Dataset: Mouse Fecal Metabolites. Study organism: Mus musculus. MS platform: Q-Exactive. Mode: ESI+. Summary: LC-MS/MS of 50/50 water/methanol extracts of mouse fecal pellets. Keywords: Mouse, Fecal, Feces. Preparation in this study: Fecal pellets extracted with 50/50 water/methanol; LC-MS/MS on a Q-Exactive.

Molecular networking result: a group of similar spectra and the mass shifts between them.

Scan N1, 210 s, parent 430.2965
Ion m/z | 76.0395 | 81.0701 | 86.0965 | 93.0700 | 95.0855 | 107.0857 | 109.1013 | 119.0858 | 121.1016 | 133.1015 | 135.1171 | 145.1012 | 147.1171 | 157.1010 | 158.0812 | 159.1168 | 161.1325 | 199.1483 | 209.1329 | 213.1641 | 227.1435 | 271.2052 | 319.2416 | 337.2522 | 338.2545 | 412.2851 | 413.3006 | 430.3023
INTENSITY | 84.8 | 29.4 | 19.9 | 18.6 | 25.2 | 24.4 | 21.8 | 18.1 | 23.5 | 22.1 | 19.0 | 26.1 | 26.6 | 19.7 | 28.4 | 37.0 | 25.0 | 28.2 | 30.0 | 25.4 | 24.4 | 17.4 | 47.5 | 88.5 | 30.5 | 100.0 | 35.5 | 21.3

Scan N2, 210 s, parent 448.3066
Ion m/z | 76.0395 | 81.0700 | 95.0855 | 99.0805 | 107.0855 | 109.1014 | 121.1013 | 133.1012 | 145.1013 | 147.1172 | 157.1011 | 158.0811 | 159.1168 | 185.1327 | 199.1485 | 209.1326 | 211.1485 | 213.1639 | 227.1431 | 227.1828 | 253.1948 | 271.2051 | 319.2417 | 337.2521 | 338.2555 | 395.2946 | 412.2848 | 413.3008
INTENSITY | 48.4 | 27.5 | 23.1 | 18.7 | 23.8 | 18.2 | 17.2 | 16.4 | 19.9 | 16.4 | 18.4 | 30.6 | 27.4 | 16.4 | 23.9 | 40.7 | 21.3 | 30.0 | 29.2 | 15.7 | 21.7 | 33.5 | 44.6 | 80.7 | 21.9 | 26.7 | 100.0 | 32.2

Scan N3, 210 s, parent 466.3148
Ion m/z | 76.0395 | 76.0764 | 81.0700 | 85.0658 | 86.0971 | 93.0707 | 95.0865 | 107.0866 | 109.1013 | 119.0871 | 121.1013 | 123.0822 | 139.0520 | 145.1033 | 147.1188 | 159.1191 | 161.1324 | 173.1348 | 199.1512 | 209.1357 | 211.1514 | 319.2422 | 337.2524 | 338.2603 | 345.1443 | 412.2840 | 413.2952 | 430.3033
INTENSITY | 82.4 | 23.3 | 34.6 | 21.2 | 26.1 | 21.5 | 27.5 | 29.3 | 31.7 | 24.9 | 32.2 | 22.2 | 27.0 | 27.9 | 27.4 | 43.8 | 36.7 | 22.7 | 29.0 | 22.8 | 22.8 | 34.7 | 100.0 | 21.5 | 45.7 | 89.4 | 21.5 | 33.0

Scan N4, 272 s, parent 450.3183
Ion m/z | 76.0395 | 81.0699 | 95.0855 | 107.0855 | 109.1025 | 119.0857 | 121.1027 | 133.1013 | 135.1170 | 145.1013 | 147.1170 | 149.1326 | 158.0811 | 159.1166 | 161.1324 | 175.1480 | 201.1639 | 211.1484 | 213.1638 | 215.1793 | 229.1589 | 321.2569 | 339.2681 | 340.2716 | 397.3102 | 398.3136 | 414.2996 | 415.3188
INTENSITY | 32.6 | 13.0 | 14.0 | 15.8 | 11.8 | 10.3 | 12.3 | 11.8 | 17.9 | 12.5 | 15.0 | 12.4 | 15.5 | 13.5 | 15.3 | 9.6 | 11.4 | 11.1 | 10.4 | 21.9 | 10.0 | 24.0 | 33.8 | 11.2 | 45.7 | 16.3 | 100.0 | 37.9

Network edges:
N3 - N2: 18.0083 (+H2O)
N2 - N1: 18.0100 (+H2O)
N4 - N2: 2.0117 (+H2)

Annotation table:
N3: Level 3: C26H43NO6 | [M+H]+ | glycocholic acid or isomer | CC(CCC(O)=NCC(=O)O)C1CCC2C3C(O)CC4CC(O)CCC4(C)C3CC(O)C12C The isomer glycohyocholic acid (CC(CCC(=O)NCC(=O)O)C1CCC2C3C(O)C(O)C4CC(O)CCC4(C)C3CCC12C) fits about as well.
N2: Composition C26H42NO5+; not identified further.
N1: Composition C26H40NO4+; not identified further.
N4: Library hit: glycodeoxycholic acid; C26H43NO5; [M+H]+; CC(CCC(=O)NCC(=O)O)C1CCC2C3CCC4CC(O)CCC4(C)C3CC(O)C12C. The isomer Glycoursodeoxycholic acid (CC(CCC(=O)NCC(=O)O)C1CCC2C3C(O)CC4CC(O)CCC4(C)C3CCC12C) fits about as well.
